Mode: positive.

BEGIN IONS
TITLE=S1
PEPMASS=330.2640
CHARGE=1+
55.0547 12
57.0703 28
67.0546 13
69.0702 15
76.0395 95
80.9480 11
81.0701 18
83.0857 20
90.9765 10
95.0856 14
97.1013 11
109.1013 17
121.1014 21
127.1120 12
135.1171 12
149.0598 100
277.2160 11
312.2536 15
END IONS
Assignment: Fragments: 149.0598 C9H9O2+, 76.0395 C2H6NO2+, 57.0703 C4H9+. Ion formula C18H36NO4+; adduct and structure open. Class: Carboxylic acids and derivatives. Elutes at 5.5 min.

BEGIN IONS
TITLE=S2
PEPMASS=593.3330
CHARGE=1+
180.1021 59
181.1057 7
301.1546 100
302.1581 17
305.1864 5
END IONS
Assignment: Fragment formulas: 305.1864 C17H25N2O3+, 301.1546 C17H21N2O3+, 180.1021 C10H14NO2+. Ion formula C33H45N4O6+; adduct and structure open. Class: Tetrapyrroles and derivatives. Elutes at 5.7 min.

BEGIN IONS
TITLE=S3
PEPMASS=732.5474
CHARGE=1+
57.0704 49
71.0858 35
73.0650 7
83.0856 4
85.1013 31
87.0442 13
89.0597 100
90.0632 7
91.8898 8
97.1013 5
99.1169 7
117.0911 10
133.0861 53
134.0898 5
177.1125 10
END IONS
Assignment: Fragment formulas: 133.0861 C6H13O3+, 89.0597 C4H9O2+, 87.0442 C4H7O2+, 85.1013 C6H13+, 71.0858 C5H11+, 57.0704 C4H9+. Likely formula C36H74O13 ([M+NH4]+, ion C36H78NO13+). Class: Organooxygen compounds. Elutes at 5.6 min.
Candidates for C36H74O13 [M+NH4]+, with the chance of each: CCCCCCCCCCCCOCCOCCOCCOCCOCCOCCOCCOCCOCCOCCOCCOCCO (0.46); other (0.54)

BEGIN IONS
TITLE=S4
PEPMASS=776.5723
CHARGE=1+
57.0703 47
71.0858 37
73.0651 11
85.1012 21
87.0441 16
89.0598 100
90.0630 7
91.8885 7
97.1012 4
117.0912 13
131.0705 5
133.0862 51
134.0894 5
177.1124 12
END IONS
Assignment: Main product ions: 133.0862 C6H13O3+, 89.0598 C4H9O2+, 57.0703 C4H9+. Likely formula C38H78O14 ([M+NH4]+, ion C38H82NO14+). Class: Organooxygen compounds. Elutes at 5.6 min.
Candidates for C38H78O14 [M+NH4]+, with the chance of each: CCCCCCCCCCCCOCCOCCOCCOCCOCCOCCOCCOCCOCCOCCOCCOCCOCCO (0.47); other (0.53)

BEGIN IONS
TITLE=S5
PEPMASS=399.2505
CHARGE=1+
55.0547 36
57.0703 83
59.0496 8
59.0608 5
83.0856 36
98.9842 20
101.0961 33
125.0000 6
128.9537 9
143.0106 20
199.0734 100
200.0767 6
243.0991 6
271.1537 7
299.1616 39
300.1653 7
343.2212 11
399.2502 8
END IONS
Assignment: Main product ions: 299.1616 C12H28O6P+, 199.0734 C6H16O5P+, 101.0961 C6H13O+, 83.0856 C6H11+, 57.0703 C4H9+, 55.0547 C4H7+. Tri(butoxyethyl)phosphate, CCCCOCCOP(=O)(OCCOCCCC)OCCOCCCC; C18H39O7P, [M+H]+. No standard was run. Class: Organic phosphoric acids and derivatives. Elutes at 5.6 min.
Candidates for C18H39O7P [M+H]+, with the chance of each: Tri(butoxyethyl)phosphate, CCCCOCCOP(=O)(OCCOCCCC)OCCOCCCC (0.96); other (0.04)
